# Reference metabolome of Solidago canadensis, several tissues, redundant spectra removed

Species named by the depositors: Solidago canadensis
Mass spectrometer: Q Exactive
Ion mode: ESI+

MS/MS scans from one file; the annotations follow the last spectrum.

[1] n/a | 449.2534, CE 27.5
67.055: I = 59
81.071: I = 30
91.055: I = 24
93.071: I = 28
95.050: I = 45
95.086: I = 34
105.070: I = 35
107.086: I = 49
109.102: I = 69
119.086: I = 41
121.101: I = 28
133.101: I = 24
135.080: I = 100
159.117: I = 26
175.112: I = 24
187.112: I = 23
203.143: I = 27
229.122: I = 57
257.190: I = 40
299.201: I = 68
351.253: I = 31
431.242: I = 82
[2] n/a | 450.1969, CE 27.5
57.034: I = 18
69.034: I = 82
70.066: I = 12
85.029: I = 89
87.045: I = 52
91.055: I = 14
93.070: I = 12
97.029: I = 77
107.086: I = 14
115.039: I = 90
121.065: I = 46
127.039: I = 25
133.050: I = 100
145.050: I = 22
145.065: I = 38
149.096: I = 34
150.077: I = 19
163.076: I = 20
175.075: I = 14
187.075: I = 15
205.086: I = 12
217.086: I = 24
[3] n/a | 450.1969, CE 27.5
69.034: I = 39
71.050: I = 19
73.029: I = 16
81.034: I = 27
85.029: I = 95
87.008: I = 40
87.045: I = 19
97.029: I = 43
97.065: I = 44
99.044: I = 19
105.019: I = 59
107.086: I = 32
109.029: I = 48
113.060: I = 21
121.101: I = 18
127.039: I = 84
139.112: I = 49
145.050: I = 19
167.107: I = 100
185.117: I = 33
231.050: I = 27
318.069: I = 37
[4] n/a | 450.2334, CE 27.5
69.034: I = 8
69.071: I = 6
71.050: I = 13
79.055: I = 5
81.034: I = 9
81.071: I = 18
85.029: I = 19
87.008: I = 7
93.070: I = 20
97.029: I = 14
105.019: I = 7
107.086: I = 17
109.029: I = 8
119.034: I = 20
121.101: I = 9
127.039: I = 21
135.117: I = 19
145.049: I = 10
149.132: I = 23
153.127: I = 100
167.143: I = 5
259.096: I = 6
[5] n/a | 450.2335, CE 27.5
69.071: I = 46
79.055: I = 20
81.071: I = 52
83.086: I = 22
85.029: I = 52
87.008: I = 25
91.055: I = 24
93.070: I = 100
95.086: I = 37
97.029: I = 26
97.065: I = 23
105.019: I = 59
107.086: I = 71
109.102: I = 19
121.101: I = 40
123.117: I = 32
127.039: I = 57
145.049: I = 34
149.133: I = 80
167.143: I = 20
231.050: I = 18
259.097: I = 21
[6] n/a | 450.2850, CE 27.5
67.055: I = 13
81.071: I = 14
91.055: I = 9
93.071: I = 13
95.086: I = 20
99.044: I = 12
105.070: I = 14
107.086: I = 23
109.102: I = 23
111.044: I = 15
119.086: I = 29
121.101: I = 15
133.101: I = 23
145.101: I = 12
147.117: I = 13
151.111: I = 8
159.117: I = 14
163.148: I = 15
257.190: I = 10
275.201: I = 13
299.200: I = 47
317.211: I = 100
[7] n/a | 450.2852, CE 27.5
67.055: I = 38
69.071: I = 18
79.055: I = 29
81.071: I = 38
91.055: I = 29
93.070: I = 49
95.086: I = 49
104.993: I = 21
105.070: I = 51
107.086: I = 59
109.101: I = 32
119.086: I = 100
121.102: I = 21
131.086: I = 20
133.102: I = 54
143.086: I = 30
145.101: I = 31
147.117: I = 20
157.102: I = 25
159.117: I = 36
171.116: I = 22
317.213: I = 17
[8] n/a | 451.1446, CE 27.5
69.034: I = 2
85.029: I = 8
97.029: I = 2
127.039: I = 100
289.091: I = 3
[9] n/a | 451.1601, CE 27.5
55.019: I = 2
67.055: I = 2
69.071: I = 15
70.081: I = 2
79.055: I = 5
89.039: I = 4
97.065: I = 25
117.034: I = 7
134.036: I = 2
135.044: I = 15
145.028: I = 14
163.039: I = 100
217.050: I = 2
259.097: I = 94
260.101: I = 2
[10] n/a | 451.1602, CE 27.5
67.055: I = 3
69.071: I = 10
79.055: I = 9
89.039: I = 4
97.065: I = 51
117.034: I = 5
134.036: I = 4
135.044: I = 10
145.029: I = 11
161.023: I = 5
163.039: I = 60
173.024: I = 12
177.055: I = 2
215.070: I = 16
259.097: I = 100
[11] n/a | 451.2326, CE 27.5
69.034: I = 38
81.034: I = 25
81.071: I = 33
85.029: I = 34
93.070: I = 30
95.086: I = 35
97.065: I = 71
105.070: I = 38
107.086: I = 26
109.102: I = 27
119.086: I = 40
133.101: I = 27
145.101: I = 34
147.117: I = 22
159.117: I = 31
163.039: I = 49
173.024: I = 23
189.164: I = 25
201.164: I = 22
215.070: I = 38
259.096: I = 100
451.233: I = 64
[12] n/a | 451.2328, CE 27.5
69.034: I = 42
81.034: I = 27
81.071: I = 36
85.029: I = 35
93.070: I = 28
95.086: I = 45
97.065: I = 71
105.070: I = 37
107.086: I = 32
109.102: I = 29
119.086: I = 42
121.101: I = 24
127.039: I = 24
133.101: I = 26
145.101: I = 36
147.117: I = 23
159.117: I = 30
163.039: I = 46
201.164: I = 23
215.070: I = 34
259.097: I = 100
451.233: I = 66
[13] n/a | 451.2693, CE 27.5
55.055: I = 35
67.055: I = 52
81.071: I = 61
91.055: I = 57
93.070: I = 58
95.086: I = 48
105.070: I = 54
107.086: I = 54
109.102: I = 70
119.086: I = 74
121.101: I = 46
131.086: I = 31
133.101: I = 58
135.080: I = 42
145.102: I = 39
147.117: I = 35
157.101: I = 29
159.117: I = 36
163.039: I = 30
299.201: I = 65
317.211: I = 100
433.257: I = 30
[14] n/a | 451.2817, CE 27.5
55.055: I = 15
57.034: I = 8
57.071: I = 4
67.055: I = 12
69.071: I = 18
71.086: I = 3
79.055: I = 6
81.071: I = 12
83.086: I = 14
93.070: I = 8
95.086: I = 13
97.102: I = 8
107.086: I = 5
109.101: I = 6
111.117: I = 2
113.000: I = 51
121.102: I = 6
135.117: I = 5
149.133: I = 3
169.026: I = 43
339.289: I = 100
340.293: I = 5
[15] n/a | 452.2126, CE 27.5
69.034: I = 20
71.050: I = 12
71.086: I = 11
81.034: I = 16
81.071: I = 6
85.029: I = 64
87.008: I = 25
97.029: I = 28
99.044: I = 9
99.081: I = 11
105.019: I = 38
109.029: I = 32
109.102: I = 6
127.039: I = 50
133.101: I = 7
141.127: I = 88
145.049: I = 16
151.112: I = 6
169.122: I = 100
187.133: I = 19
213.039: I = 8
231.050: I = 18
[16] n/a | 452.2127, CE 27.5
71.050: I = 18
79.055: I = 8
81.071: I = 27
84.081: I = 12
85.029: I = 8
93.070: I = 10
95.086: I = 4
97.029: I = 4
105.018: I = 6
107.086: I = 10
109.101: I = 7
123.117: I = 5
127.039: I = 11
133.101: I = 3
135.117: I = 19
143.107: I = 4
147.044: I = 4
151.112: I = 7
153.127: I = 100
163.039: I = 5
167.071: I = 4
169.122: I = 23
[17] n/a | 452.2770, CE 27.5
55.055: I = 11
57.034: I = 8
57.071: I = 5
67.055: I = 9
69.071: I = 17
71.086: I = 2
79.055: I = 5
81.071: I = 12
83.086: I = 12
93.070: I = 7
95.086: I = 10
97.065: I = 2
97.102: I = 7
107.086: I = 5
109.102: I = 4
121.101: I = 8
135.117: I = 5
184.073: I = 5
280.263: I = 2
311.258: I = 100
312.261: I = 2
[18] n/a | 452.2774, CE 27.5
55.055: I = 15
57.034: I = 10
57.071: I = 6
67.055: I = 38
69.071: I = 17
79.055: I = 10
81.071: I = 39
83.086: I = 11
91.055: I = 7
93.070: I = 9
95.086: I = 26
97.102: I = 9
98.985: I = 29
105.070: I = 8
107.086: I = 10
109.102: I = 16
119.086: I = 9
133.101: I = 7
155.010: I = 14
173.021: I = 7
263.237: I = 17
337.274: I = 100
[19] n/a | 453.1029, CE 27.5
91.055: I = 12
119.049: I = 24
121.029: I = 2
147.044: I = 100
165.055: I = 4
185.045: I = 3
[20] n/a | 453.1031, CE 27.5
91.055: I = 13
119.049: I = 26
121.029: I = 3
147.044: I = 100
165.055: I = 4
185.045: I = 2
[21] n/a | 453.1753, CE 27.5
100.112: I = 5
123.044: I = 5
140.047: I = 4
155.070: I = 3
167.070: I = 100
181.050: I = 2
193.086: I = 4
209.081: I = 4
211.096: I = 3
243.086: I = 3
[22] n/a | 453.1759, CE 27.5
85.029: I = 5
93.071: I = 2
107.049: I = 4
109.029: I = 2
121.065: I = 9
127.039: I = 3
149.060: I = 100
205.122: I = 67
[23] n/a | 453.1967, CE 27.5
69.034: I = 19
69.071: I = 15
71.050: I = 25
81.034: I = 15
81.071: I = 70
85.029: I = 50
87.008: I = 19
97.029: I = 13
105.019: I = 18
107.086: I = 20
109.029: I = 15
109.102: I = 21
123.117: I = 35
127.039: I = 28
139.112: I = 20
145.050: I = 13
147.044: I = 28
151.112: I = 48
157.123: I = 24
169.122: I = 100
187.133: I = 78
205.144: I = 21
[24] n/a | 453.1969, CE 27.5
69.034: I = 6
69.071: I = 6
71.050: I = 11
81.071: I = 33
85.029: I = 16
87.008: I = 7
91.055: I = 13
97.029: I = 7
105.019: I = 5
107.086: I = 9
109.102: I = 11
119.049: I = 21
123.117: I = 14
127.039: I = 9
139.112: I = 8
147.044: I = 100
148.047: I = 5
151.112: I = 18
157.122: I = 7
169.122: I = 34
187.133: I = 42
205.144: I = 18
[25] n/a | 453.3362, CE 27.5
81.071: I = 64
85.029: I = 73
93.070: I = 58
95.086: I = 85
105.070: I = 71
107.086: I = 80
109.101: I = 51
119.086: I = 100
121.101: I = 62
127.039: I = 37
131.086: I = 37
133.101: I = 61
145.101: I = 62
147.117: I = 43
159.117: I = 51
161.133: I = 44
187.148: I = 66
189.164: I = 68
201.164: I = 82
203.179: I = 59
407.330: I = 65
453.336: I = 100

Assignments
1 (449.2534): The ion is C25H37O7+. Estimated probability 0.94.
Peak assignments: 67.055 = C5H7+ | 81.071 = C6H9+ | 91.055 = C7H7+ | 93.071 = C7H9+ | 95.050 = C6H7O+ | 95.086 = C7H11+ | 105.070 = C8H9+ | 107.086 = C8H11+ | 109.102 = C8H13+ | 119.086 = C9H11+ | 121.101 = C9H13+ | 133.101 = C10H13+ | 135.080 = C9H11O+ | 159.117 = C12H15+ | 175.112 = C12H15O+ | 187.112 = C13H15O+ | 203.143 = C14H19O+ | 229.122 = C15H17O2+ | 257.190 = C18H25O+ | 299.201 = C20H27O2+ | 351.253 = C21H35O4+ loss of C4H2O3
2 (450.1969): The ion is C19H32NO11+. Class: Phenols.
Peak assignments: 57.034 = C3H5O+ | 69.034 = C4H5O+ | 85.029 = C4H5O2+ | 87.045 = C4H7O2+ | 91.055 = C7H7+ | 93.070 = C7H9+ | 97.029 = C5H5O2+ | 107.086 = C8H11+ | 115.039 = C5H7O3+ | 121.065 = C8H9O+ | 127.039 = C6H7O3+ | 133.050 = C5H9O4+ | 145.050 = C6H9O4+ | 145.065 = C10H9O+ | 149.096 = C10H13O+ | 150.077 = C5H12NO4+ | 163.076 = C10H11O2+ | 175.075 = C11H11O2+ | 187.075 = C12H11O2+ | 205.086 = C12H13O3+ | 217.086 = C13H13O3+
3 (450.1969): C19H32NO11+; most likely C19H28O11 as [M+NH4]+. No structure assigned.
Peak assignments: 69.034 = C4H5O+ | 71.050 = C4H7O+ | 73.029 = C3H5O2+ | 81.034 = C5H5O+ | 85.029 = C4H5O2+ | 87.008 = C3H3O3+ | 87.045 = C4H7O2+ | 97.029 = C5H5O2+ | 97.065 = C6H9O+ | 99.044 = C5H7O2+ | 105.019 = C3H5O4+ | 107.086 = C8H11+ | 109.029 = C6H5O2+ | 113.060 = C6H9O2+ | 121.101 = C9H13+ | 127.039 = C6H7O3+ | 139.112 = C9H15O+ | 145.050 = C6H9O4+ | 167.107 = C10H15O2+ | 185.117 = C10H17O3+ | 231.050 = C9H11O7+
4 (450.2334): C20H36NO10+; most likely C20H32O10 as [M+NH4]+. No structure assigned. Estimated probability 0.94.
Peak assignments: 69.034 = C4H5O+ | 69.071 = C5H9+ | 71.050 = C4H7O+ | 79.055 = C6H7+ | 81.034 = C5H5O+ | 81.071 = C6H9+ | 85.029 = C4H5O2+ | 87.008 = C3H3O3+ | 93.070 = C7H9+ | 97.029 = C5H5O2+ | 105.019 = C3H5O4+ | 107.086 = C8H11+ | 109.029 = C6H5O2+ | 119.034 = C4H7O4+ | 121.101 = C9H13+ | 127.039 = C6H7O3+ | 135.117 = C10H15+ | 145.049 = C6H9O4+ | 149.132 = C11H17+ | 153.127 = C10H17O+ | 167.143 = C11H19O+
5 (450.2335): C20H36NO10+; most likely C20H32O10 as [M+NH4]+. No structure assigned. Estimated probability 0.99.
Peak assignments: 69.071 = C5H9+ | 79.055 = C6H7+ | 81.071 = C6H9+ | 83.086 = C6H11+ | 85.029 = C4H5O2+ | 87.008 = C3H3O3+ | 91.055 = C7H7+ | 93.070 = C7H9+ | 95.086 = C7H11+ | 97.029 = C5H5O2+ | 97.065 = C6H9O+ | 105.019 = C3H5O4+ | 107.086 = C8H11+ | 109.102 = C8H13+ | 121.101 = C9H13+ | 123.117 = C9H15+ | 127.039 = C6H7O3+ | 145.049 = C6H9O4+ | 149.133 = C11H17+ | 167.143 = C11H19O+ | 231.050 = C9H11O7+
6 (450.2850): C25H40NO6+; most likely C25H36O6 as [M+NH4]+. No structure assigned. Estimated probability 0.96.
Peak assignments: 67.055 = C5H7+ | 81.071 = C6H9+ | 91.055 = C7H7+ | 93.071 = C7H9+ | 95.086 = C7H11+ | 99.044 = C5H7O2+ | 105.070 = C8H9+ | 107.086 = C8H11+ | 109.102 = C8H13+ | 111.044 = C6H7O2+ | 119.086 = C9H11+ | 121.101 = C9H13+ | 133.101 = C10H13+ | 145.101 = C11H13+ | 147.117 = C11H15+ | 151.111 = C10H15O+ | 159.117 = C12H15+ | 163.148 = C12H19+ | 257.190 = C18H25O+ | 275.201 = C18H27O2+ | 299.200 = C20H27O2+ | 317.211 = C20H29O3+
7 (450.2852): C25H40NO6+; most likely C25H36O6 as [M+NH4]+. No structure assigned.
Peak assignments: 67.055 = C5H7+ | 69.071 = C5H9+ | 79.055 = C6H7+ | 81.071 = C6H9+ | 91.055 = C7H7+ | 93.070 = C7H9+ | 95.086 = C7H11+ | 105.070 = C8H9+ | 107.086 = C8H11+ | 109.101 = C8H13+ | 119.086 = C9H11+ | 121.102 = C9H13+ | 131.086 = C10H11+ | 133.102 = C10H13+ | 143.086 = C11H11+ | 145.101 = C11H13+ | 147.117 = C11H15+ | 157.102 = C12H13+ | 159.117 = C12H15+ | 171.116 = C13H15+ | 317.213 = C20H29O3+
8 (451.1446): The ion is C18H27O13+.
Peak assignments: 85.029 = C4H5O2+ | 127.039 = C6H7O3+
9 (451.1601): C22H27O10+; most likely C22H26O10 as [M+H]+. No structure assigned.
Peak assignments: 69.071 = C5H9+ | 79.055 = C6H7+ | 97.065 = C6H9O+ | 117.034 = C8H5O+ | 135.044 = C8H7O2+ | 145.028 = C9H5O2+ | 163.039 = C9H7O3+ | 259.097 = C15H15O4+
10 (451.1602): C22H27O10+; most likely C22H26O10 as [M+H]+. No structure assigned. Class: Organooxygen compounds. Estimated probability 0.70.
Peak assignments: 69.071 = C5H9+ | 79.055 = C6H7+ | 97.065 = C6H9O+ | 117.034 = C8H5O+ | 135.044 = C8H7O2+ | 145.029 = C9H5O2+ | 161.023 = C9H5O3+ | 163.039 = C9H7O3+ | 215.070 = C13H11O3+ | 259.097 = C15H15O4+
11 (451.2326): The ion is C24H35O8+. Estimated probability 0.95.
Peak assignments: 69.034 = C4H5O+ | 81.034 = C5H5O+ | 81.071 = C6H9+ | 85.029 = C4H5O2+ | 93.070 = C7H9+ | 95.086 = C7H11+ | 97.065 = C6H9O+ | 105.070 = C8H9+ | 107.086 = C8H11+ | 109.102 = C8H13+ | 119.086 = C9H11+ | 133.101 = C10H13+ | 145.101 = C11H13+ | 147.117 = C11H15+ | 159.117 = C12H15+ | 163.039 = C9H7O3+ | 189.164 = C14H21+ | 201.164 = C15H21+ | 215.070 = C13H11O3+ | 259.096 = C15H15O4+ | 451.233 = precursor
12 (451.2328): The ion is C24H35O8+. Estimated probability 0.95.
Peak assignments: 69.034 = C4H5O+ | 81.034 = C5H5O+ | 81.071 = C6H9+ | 85.029 = C4H5O2+ | 93.070 = C7H9+ | 95.086 = C7H11+ | 97.065 = C6H9O+ | 105.070 = C8H9+ | 107.086 = C8H11+ | 109.102 = C8H13+ | 119.086 = C9H11+ | 121.101 = C9H13+ | 127.039 = C6H7O3+ | 133.101 = C10H13+ | 145.101 = C11H13+ | 147.117 = C11H15+ | 159.117 = C12H15+ | 163.039 = C9H7O3+ | 201.164 = C15H21+ | 215.070 = C13H11O3+ | 259.097 = C15H15O4+ | 451.233 = precursor
13 (451.2693): The ion is C25H39O7+.
Peak assignments: 55.055 = C4H7+ | 67.055 = C5H7+ | 81.071 = C6H9+ | 91.055 = C7H7+ | 93.070 = C7H9+ | 95.086 = C7H11+ | 105.070 = C8H9+ | 107.086 = C8H11+ | 109.102 = C8H13+ | 119.086 = C9H11+ | 121.101 = C9H13+ | 131.086 = C10H11+ | 133.101 = C10H13+ | 135.080 = C9H11O+ | 145.102 = C11H13+ | 147.117 = C11H15+ | 157.101 = C12H13+ | 159.117 = C12H15+ | 163.039 = C9H7O3+ | 299.201 = C20H27O2+ | 317.211 = C20H29O3+
14 (451.2817): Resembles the [M+H]+ spectrum of LPA 18:1 (m/z 437.2663); the precursor differs by +CH2. Formula C22H43O7P, [M+H]+. The scaffold is a hypothesis.
Peak assignments: 81.071 = C6H9+ | 83.086 = C6H11+ | 93.070 = C7H9+ | 95.086 = C7H11+ | 97.102 = C7H13+ | 107.086 = C8H11+ | 109.101 = C8H13+ | 111.117 = C8H15+ | 113.000 = CH6O4P+ | 121.102 = C9H13+ | 135.117 = C10H15+ | 149.133 = C11H17+ | 169.026 = C4H10O5P+ | 339.289 = C21H39O3+
15 (452.2126): C19H34NO11+; most likely C19H30O11 as [M+NH4]+. No structure assigned. Estimated probability 0.99.
Peak assignments: 69.034 = C4H5O+ | 71.050 = C4H7O+ | 71.086 = C5H11+ | 81.034 = C5H5O+ | 81.071 = C6H9+ | 85.029 = C4H5O2+ | 87.008 = C3H3O3+ | 97.029 = C5H5O2+ | 99.044 = C5H7O2+ | 99.081 = C6H11O+ | 105.019 = C3H5O4+ | 109.029 = C6H5O2+ | 109.102 = C8H13+ | 127.039 = C6H7O3+ | 133.101 = C10H13+ | 141.127 = C9H17O+ | 145.049 = C6H9O4+ | 151.112 = C10H15O+ | 169.122 = C10H17O2+ | 187.133 = C10H19O3+ | 213.039 = C9H9O6+ | 231.050 = C9H11O7+
16 (452.2127): Ion formula probably C19H34NO11+. Estimated probability 0.83.
Peak assignments: 71.050 = C4H7O+ | 79.055 = C6H7+ | 81.071 = C6H9+ | 85.029 = C4H5O2+ | 93.070 = C7H9+ | 95.086 = C7H11+ | 97.029 = C5H5O2+ | 105.018 = C3H5O4+ | 107.086 = C8H11+ | 109.101 = C8H13+ | 123.117 = C9H15+ | 127.039 = C6H7O3+ | 135.117 = C10H15+ | 151.112 = C10H15O+ | 153.127 = C10H17O+ | 163.039 = C9H7O3+ | 167.071 = C9H11O3+ | 169.122 = C10H17O2+
17 (452.2770): Lipid: LPE 16:1 (C21H42NO7P, [M+H]+).
Peak assignments: 55.055 = C4H7+ | 57.034 = C3H5O+ | 57.071 = C4H9+ | 67.055 = C5H7+ | 69.071 = C5H9+ | 79.055 = C6H7+ | 81.071 = C6H9+ | 83.086 = C6H11+ | 93.070 = C7H9+ | 95.086 = C7H11+ | 97.102 = C7H13+ | 107.086 = C8H11+ | 109.102 = C8H13+ | 121.101 = C9H13+ | 135.117 = C10H15+ | 311.258 = C19H35O3+
18 (452.2774): The ion is C21H43NO7P+. Class: Glycerophospholipids.
Peak assignments: 55.055 = C4H7+ | 57.034 = C3H5O+ | 57.071 = C4H9+ | 67.055 = C5H7+ | 69.071 = C5H9+ | 79.055 = C6H7+ | 81.071 = C6H9+ | 83.086 = C6H11+ | 91.055 = C7H7+ | 93.070 = C7H9+ | 95.086 = C7H11+ | 97.102 = C7H13+ | 98.985 = H4O4P+ | 105.070 = C8H9+ | 107.086 = C8H11+ | 109.102 = C8H13+ | 119.086 = C9H11+ | 133.101 = C10H13+ | 155.010 = C3H8O5P+ | 173.021 = C3H10O6P+ | 263.237 = C18H31O+
19 (453.1029): Ion formula probably C20H21O12+. Estimated probability 0.80.
Peak assignments: 91.055 = C7H7+ | 119.049 = C8H7O+ | 147.044 = C9H7O2+ | 165.055 = C9H9O3+
20 (453.1031): Ion formula probably C20H21O12+.
Peak assignments: 91.055 = C7H7+ | 119.049 = C8H7O+ | 147.044 = C9H7O2+ | 165.055 = C9H9O3+
21 (453.1753): The ion is C22H29O10+.
Peak assignments: 123.044 = C7H7O2+ | 167.070 = C9H11O3+
22 (453.1759): The ion is C22H29O10+. Estimated probability 0.96.
Peak assignments: 85.029 = C4H5O2+ | 107.049 = C7H7O+ | 121.065 = C8H9O+ | 149.060 = C9H9O2+ | 205.122 = C13H17O2+
23 (453.1967): The ion is C19H33O12+. Estimated probability 0.98.
Peak assignments: 69.034 = C4H5O+ | 69.071 = C5H9+ | 71.050 = C4H7O+ | 81.034 = C5H5O+ | 81.071 = C6H9+ | 85.029 = C4H5O2+ | 87.008 = C3H3O3+ | 97.029 = C5H5O2+ | 105.019 = C3H5O4+ | 107.086 = C8H11+ | 109.029 = C6H5O2+ | 109.102 = C8H13+ | 123.117 = C9H15+ | 127.039 = C6H7O3+ | 139.112 = C9H15O+ | 145.050 = C6H9O4+ | 147.044 = C9H7O2+ | 151.112 = C10H15O+ | 157.123 = C9H17O2+ | 169.122 = C10H17O2+ | 187.133 = C10H19O3+ | 205.144 = C10H21O4+
24 (453.1969): The ion is C19H33O12+.
Peak assignments: 69.034 = C4H5O+ | 69.071 = C5H9+ | 71.050 = C4H7O+ | 81.071 = C6H9+ | 85.029 = C4H5O2+ | 87.008 = C3H3O3+ | 91.055 = C7H7+ | 97.029 = C5H5O2+ | 105.019 = C3H5O4+ | 107.086 = C8H11+ | 109.102 = C8H13+ | 119.049 = C8H7O+ | 123.117 = C9H15+ | 127.039 = C6H7O3+ | 139.112 = C9H15O+ | 147.044 = C9H7O2+ | 151.112 = C10H15O+ | 157.122 = C9H17O2+ | 169.122 = C10H17O2+ | 187.133 = C10H19O3+ | 205.144 = C10H21O4+
25 (453.3362): The ion is C30H45O3+. Class: Prenol lipids.
Peak assignments: 81.071 = C6H9+ | 85.029 = C4H5O2+ | 93.070 = C7H9+ | 95.086 = C7H11+ | 105.070 = C8H9+ | 107.086 = C8H11+ | 109.101 = C8H13+ | 119.086 = C9H11+ | 121.101 = C9H13+ | 127.039 = C6H7O3+ | 131.086 = C10H11+ | 133.101 = C10H13+ | 145.101 = C11H13+ | 147.117 = C11H15+ | 159.117 = C12H15+ | 161.133 = C12H17+ | 187.148 = C14H19+ | 189.164 = C14H21+ | 201.164 = C15H21+ | 203.179 = C15H23+ | 407.330 = C29H43O+ loss of CH2O2 | 453.336 = precursor
